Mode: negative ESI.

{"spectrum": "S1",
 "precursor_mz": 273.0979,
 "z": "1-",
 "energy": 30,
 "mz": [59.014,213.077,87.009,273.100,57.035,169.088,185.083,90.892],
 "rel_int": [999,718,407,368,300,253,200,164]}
The ion is C12H17O7-. (p = 0.99). Retention 483 s.
Fragment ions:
57.035 C3H5O-
59.014 C2H3O2-
87.009 C3H3O3-
185.083 C9H13O4- (C3H4O3 lost)
213.077 C10H13O5- (C2H4O2 lost)
273.100 precursor

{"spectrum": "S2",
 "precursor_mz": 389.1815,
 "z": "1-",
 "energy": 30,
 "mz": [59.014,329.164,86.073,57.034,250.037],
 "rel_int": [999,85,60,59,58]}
The ion is C18H29O9-. (p = 0.96). Retention 483 s.
Fragment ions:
57.034 C3H5O-
59.014 C2H3O2-

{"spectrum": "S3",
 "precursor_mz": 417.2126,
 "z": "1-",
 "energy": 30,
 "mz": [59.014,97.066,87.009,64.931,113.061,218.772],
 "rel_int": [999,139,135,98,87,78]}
The ion is C20H33O9-. (p = 0.97). Retention 483 s.
Fragment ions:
59.014 C2H3O2-
87.009 C3H3O3-
97.066 C6H9O-
113.061 C6H9O2-

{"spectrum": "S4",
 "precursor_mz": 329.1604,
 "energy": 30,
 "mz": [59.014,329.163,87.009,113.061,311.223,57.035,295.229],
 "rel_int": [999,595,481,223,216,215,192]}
Not annotated. Retention 483 s.

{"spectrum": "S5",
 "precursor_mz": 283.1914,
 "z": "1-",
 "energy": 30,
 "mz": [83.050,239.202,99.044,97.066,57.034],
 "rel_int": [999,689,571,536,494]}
The ion is C16H27O4-. (p = 0.99). Retention 483 s.
Fragment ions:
57.034 C3H5O-
83.050 C5H7O-
97.066 C6H9O-
99.044 C5H7O2-
239.202 C15H27O2- (CO2 lost)

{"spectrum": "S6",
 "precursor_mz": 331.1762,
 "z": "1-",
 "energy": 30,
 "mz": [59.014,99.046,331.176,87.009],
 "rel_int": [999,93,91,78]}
The ion is C16H27O7-. (p = 0.96). Retention 483 s.
Fragment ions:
59.014 C2H3O2-
87.009 C3H3O3-
99.046 C5H7O2-
331.176 precursor

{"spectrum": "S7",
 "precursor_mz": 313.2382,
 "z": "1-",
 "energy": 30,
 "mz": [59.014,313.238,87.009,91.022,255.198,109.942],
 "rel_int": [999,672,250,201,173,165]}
The ion is C18H33O4-. (p = 0.96). Retention 483 s.
Fragment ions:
59.014 C2H3O2-
87.009 C3H3O3-
313.238 precursor

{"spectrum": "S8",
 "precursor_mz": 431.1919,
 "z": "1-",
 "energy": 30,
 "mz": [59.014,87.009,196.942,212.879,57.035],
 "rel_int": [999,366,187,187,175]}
The ion is C20H31O10-. (p = 0.93). Retention 483 s.
Fragment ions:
57.035 C3H5O-
59.014 C2H3O2-
87.009 C3H3O3-

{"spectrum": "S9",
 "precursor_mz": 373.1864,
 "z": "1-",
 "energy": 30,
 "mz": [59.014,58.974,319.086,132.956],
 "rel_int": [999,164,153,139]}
The ion is C18H29O8-. (p = 0.91). Retention 484 s.
Fragment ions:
59.014 C2H3O2-

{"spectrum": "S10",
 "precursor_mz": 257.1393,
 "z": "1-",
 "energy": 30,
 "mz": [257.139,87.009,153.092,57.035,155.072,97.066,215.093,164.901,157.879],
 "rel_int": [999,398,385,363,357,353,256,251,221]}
The ion is C13H21O5-. (p = 0.97). Retention 484 s.
Fragment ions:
57.035 C3H5O-
87.009 C3H3O3-
97.066 C6H9O-
153.092 C9H13O2-
155.072 C8H11O3-
215.093 C10H15O5- (C3H6 lost)
257.139 precursor

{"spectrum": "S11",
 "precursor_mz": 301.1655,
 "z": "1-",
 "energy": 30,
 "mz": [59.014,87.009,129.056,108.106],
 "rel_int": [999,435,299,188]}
The ion is C15H25O6-. (p = 0.99). Retention 484 s.
Fragment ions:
59.014 C2H3O2-
87.009 C3H3O3-
129.056 C6H9O3-

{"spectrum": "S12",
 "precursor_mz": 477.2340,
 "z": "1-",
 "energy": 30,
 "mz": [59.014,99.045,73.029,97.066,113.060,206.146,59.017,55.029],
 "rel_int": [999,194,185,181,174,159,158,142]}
The ion is C22H37O11-. (p = 0.96). Retention 484 s.
Fragment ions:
59.014 C2H3O2-
73.029 C3H5O2-
97.066 C6H9O-
99.045 C5H7O2-
113.060 C6H9O2-

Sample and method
Organism or sample type: Caenorhabditis elegans
Acquired on: Thermo Orbitrap ID-X Tribrid
Sample metadata: material: whole worms (day 1 adults); method: negative mode lipidomics, C18; medium: NGM plates with OP50, 51 mM NaCl; genotype: osm-8(dr170) ptr-23(dr180) double mutant; time: day 1 adult; sample source: C.Elegans tissue
Dataset: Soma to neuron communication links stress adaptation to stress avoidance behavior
